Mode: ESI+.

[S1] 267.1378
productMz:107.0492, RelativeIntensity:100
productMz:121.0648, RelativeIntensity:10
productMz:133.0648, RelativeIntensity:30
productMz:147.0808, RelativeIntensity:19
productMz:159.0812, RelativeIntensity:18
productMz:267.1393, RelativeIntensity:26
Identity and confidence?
Main product ions: 159.0812 C11H11O+, 147.0808 C10H11O+, 133.0648 C9H9O+, 107.0492 C7H7O+. Ion formula C18H19O2+; adduct and structure open. Estimated probability 1.00. Retention 217 s.

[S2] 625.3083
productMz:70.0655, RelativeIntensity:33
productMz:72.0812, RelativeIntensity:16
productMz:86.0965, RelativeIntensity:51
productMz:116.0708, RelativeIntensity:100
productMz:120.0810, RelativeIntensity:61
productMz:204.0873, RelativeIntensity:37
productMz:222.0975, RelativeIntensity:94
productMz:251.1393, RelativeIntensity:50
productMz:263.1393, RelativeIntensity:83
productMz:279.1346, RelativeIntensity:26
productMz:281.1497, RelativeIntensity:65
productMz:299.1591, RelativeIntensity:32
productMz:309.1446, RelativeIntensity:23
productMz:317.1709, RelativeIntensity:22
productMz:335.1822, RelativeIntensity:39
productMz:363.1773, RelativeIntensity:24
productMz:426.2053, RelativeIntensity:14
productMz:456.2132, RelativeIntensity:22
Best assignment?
Assigned ions: 263.1393 C14H19N2O3+, 222.0975 C8H16NO6+, 116.0708 C5H10NO2+. C29H45N4O11+; most likely C29H44N4O11 as [M+H]+. No structure assigned. Estimated probability 0.93. Retention 183 s.
Candidates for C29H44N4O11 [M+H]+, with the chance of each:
- 7% CCC(C)C(NC(=O)C(CO)NCC(=O)C(O)C(O)C(O)CO)C(=O)NC(Cc1ccccc1)C(=O)N1CCCC1C(=O)O (in silico)
- 5% CC(C)CC(NC(=O)C(CO)NCC(=O)C(O)C(O)C(O)CO)C(=O)NC(Cc1ccccc1)C(=O)N1CCCC1C(=O)O (in silico)
- 88% something else

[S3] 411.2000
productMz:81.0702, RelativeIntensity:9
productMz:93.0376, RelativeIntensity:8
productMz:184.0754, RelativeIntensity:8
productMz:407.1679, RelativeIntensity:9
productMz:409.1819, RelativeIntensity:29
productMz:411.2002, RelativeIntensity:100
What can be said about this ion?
Unassigned. Retention 336 s.

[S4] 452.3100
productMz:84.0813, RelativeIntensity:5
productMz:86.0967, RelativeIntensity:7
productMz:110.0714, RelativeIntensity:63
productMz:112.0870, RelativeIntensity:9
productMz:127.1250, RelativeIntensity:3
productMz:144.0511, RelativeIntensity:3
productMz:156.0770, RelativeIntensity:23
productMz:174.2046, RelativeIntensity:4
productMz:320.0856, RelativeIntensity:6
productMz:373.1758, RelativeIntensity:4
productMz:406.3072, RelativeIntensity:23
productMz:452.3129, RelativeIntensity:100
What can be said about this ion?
C24H42N3O5+; most likely C24H41N3O5 as [M+H]+. No structure assigned. Likely class: Carboxylic acids and derivatives. Estimated probability 0.91. Retention 239 s.
Candidates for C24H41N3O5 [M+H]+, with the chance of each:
- 12% O=C(O)CCCCCCCCCCCCCCCCC(=O)NC(Cc1cnc[nH]1)C(=O)O (in silico)
- 4% O=C(CCCCCCCC1OC1CCCCCCCCO)NC(Cc1cnc[nH]1)C(=O)O (in silico)
- 84% something else

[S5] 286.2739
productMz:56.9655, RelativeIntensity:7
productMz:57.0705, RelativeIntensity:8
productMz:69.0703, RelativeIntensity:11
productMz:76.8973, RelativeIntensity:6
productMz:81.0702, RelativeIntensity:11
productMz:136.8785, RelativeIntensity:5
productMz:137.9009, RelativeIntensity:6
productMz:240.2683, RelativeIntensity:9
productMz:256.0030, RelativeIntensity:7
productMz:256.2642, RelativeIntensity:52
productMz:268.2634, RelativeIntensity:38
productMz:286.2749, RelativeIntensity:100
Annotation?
Assigned ions: 268.2634 C17H34NO+, 256.2642 C16H34NO+, 240.2683 C16H34N+, 81.0702 C6H9+, 69.0703 C5H9+, 57.0705 C4H9+. Ion formula C17H36NO2+; adduct and structure open. Estimated probability 1.00. Retention 345 s.
Candidates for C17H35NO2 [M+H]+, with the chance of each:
- 14% 3-dehydro-15-methylhexadecasphinganine, CC(C)CCCCCCCCCCCC(=O)C(N)CO
- 4% 2-amino-1-hydroxyheptadecan-3-one, CCCCCCCCCCCCCCC(=O)C(N)CO
- 82% something else

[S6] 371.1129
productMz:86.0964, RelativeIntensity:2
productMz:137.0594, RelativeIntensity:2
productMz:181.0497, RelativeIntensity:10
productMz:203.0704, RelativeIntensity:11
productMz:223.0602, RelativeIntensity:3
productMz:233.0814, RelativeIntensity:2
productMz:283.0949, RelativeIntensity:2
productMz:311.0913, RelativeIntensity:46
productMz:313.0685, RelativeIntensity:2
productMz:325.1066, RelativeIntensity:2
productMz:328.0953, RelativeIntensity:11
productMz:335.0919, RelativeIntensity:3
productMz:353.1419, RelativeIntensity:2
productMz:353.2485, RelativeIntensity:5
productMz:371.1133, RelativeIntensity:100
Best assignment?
Assigned ions: 311.0913 C18H15O5+, 203.0704 C12H11O3+, 181.0497 C9H9O4+. Ion formula C20H19O7+; adduct and structure open. Estimated probability 0.99. Retention 222 s.

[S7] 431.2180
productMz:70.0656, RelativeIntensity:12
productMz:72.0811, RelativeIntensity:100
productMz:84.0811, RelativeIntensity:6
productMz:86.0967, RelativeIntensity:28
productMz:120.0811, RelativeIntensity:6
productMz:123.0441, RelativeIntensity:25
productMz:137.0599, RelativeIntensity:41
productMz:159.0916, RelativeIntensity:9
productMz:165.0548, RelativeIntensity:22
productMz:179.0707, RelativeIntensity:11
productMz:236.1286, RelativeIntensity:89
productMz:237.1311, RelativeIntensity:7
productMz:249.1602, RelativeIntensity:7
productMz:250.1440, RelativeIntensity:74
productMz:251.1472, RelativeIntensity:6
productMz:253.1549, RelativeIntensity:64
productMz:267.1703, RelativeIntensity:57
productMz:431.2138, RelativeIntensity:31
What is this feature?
Peaks explained: 250.1440 C14H20NO3+, 236.1286 C13H18NO3+, 72.0811 C4H10N+. C23H31N2O6+; most likely C23H30N2O6 as [M+H]+. No structure assigned. Estimated probability 0.99. Retention 178 s.
Candidates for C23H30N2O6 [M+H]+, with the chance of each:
- 20% COc1cc(CCC(=O)NCCCCNC(=O)CCc2ccc(O)c(O)c2)ccc1O (in silico)
- 3% COc1ccc(CCC(=O)NCCCCNC(=O)CCc2ccc(O)c(O)c2)cc1O (in silico)
- 77% something else

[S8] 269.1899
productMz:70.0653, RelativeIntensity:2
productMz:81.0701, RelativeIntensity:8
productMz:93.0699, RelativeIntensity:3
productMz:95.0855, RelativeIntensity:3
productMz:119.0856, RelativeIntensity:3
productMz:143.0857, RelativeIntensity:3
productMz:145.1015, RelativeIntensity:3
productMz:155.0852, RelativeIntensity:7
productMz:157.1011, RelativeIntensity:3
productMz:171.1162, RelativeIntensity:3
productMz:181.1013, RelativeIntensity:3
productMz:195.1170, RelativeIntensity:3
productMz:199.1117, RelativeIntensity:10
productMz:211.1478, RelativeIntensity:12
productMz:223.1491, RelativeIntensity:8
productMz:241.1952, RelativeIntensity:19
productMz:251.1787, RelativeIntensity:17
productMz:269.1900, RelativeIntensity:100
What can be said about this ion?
Peaks explained: 251.1787 C19H23+, 241.1952 C18H25+, 223.1491 C17H19+, 211.1478 C16H19+, 199.1117 C14H15O+, 81.0701 C6H9+. Formula only (level 4): ion C19H25O+; adduct uncertain. Retention 189 s.

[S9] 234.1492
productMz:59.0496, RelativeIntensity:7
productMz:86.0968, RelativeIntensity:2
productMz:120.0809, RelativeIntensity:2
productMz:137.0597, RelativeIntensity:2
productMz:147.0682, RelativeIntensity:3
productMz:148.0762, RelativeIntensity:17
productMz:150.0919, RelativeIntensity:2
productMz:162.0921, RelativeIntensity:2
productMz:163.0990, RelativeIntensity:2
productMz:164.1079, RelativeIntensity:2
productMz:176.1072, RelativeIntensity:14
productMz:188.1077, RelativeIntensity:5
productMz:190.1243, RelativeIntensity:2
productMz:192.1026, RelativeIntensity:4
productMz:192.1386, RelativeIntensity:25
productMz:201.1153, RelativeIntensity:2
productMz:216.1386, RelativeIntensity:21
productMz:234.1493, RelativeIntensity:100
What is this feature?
Fragments: 216.1386 C14H18NO+, 192.1386 C12H18NO+, 188.1077 C12H14NO+, 176.1072 C11H14NO+, 148.0762 C9H10NO+, 59.0496 C3H7O+. Ion formula C14H20NO2+; adduct and structure open. Estimated probability 0.97. Retention 195 s.

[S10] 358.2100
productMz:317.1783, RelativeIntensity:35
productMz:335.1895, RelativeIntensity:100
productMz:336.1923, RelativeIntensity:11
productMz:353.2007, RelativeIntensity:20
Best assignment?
Unknown. Retention 287 s.

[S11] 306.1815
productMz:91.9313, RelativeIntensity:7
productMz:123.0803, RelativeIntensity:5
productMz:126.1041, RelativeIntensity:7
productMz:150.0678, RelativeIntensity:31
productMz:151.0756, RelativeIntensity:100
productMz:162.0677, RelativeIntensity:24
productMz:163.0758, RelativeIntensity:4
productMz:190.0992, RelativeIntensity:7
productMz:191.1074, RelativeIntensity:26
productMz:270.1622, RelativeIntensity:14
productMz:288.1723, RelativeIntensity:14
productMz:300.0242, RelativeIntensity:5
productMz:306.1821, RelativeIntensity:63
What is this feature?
Fragments: 191.1074 C12H15O2+, 151.0756 C9H11O2+. Best formula C16H23N3O3 as [M+H]+; not identified further. Retention 310 s.

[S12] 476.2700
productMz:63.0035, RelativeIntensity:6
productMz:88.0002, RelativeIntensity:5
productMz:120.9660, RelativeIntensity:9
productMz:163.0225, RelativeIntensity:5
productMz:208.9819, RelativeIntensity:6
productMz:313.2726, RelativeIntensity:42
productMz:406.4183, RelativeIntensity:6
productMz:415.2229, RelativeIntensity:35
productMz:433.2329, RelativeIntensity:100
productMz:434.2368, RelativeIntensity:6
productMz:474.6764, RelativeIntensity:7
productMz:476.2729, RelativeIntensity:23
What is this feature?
Unassigned. Retention 370 s.

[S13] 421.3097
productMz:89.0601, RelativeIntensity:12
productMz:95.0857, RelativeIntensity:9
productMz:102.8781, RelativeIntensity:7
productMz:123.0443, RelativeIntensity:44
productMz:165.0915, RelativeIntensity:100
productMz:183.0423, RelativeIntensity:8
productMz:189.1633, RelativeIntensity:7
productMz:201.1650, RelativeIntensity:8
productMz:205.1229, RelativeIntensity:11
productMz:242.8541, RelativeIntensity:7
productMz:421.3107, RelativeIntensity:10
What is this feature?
Peaks explained: 205.1229 C13H17O2+, 165.0915 C10H13O2+, 123.0443 C7H7O2+. Ion formula C29H41O2+; adduct and structure open. Estimated probability 0.94. Retention 436 s.

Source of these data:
Source: Mus musculus
MS platform: Q Exactive
Study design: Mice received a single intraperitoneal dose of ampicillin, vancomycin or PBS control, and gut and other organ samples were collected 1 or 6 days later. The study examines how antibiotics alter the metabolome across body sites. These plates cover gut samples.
Extract: methanol-water (1:1)
Method: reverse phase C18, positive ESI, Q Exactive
Title: ABX 3D Mouse Plates 1-16
Tags: 3DMouse
